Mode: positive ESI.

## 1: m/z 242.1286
(83.0583) 3
(95.0580) 18
(103.0530) 100
(104.0575) 5
(105.0434) 14
(112.0900) 4
(131.0487) 75 <C9H7O+ (piece *C(=O)C=Cc1ccccc1)>
(242.1286) 6 <C14H16N3O+ precursor>
Call: N-[2-(1H-imidazol-5-yl)ethyl]-3-phenylprop-2-enamide, C14H15N3O, [M+H]+, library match (level 2). SMILES O=C(C=Cc1ccccc1)NCCc1c[nH]cn1. Elutes at 121 s.

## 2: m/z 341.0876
(116.9657) 6
(123.0436) 31 <C7H7O2+>
(124.0452) 4
(125.9634) 4
(133.0280) 6 <C8H5O2+>
(135.0432) 7 <C8H7O2+>
(174.9718) 4
(176.9723) 6
(179.0340) 100 <C9H7O4+>
(180.0391) 12
(184.8000) 4
Call: Level 2: Esculin | C15H16O9 | [M+H]+ | O=c1ccc2cc(OC3OC(CO)C(O)C(O)C3O)c(O)cc2o1 The spectrum does not separate it from Cichoriin (O=c1ccc2cc(O)c(OC3OC(CO)C(O)C(O)C3O)cc2o1). Elutes at 85 s.

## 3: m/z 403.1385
(199.0367) 4
(227.0341) 5 <C13H7O4+>
(255.0284) 11
(267.0999) 9
(268.0735) 14 <C16H12O4+•>
(269.0432) 5 <C15H9O5+>
(269.0776) 4
(283.0958) 4 <C17H15O4+>
(296.0670) 7
(311.0913) 100 <C18H15O5+ loss of C3H8O3>
(312.0940) 15
(329.1002) 4
(339.0866) 14 <C19H15O6+ loss of C2H8O2>
(340.0897) 3
(343.1168) 12 <C19H19O6+ loss of C2H4O2>
(371.1129) 68 <C20H19O7+ loss of CH4O>
(372.1141) 9
Call: C21H23O8+; most likely C21H22O8 as [M+H]+. No structure assigned. Elutes at 169 s.

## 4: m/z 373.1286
(128.0603) 8
(212.0420) 6
(224.0860) 5
(232.0374) 8
(239.0306) 12
(244.0275) 4
(252.0389) 3
(252.0797) 20
(253.0689) 8
(261.0404) 5 <C13H9O6+>
(271.0599) 7 <C15H11O5+>
(275.0555) 12 <C14H11O6+ loss of C6H10O>
(280.0756) 12
(293.0395) 35
(294.0580) 6
(295.0955) 27 <C18H15O4+ loss of C2H6O3>
(300.1033) 4
(305.0797) 6 <C19H13O4+ loss of CH8O3>
(308.0665) 16 <C18H12O5+•>
(309.0712) 11
(311.0514) 4
(313.1070) 22 <C18H17O5+ loss of C2H4O2>
(323.0487) 3
(323.0918) 64 <C19H15O5+ loss of CH6O2>
(324.0899) 5
(341.1008) 100 <C19H17O6+ loss of CH4O>
(342.1059) 10
(355.1138) 22
(373.1295) 11 <C20H21O7+ precursor>
Call: Composition C20H21O7+; not identified further. Elutes at 161 s.
Chance of each structure for C20H20O7 [M+H]+: isoherqueinone, COc1c(O)c2c3c(c1O)C(=O)C1(O)C(=C3C(C)=CC2=O)OC(C)C1(C)C (0.07); Atrovenetinone methyl acetal, COC1(O)C(=O)c2c(O)cc(C)c3c4c(c(O)c(c23)C1=O)C(C)(C)C(C)O4 (0.04); something else (0.89)

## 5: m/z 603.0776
(137.0228) 7 <C7H5O3+>
(217.0465) 5
(245.0427) 4
(273.0374) 16
(274.0459) 9
(301.0325) 15
(302.0416) 22 <C15H10O7+•>
(302.9869) 4
(303.0489) 100 <C15H11O7+>
(304.0527) 11
(603.0784) 8 <C30H19O14+ precursor>
Call: Composition C30H19O14+; not identified further. Elutes at 152 s.

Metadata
Instrument: Maxis II HD Bruker q-TOF
Run type: standard
Material: 1-(3-acetyl-2,4,6-trihydroxyphenyl)ethanone
Project: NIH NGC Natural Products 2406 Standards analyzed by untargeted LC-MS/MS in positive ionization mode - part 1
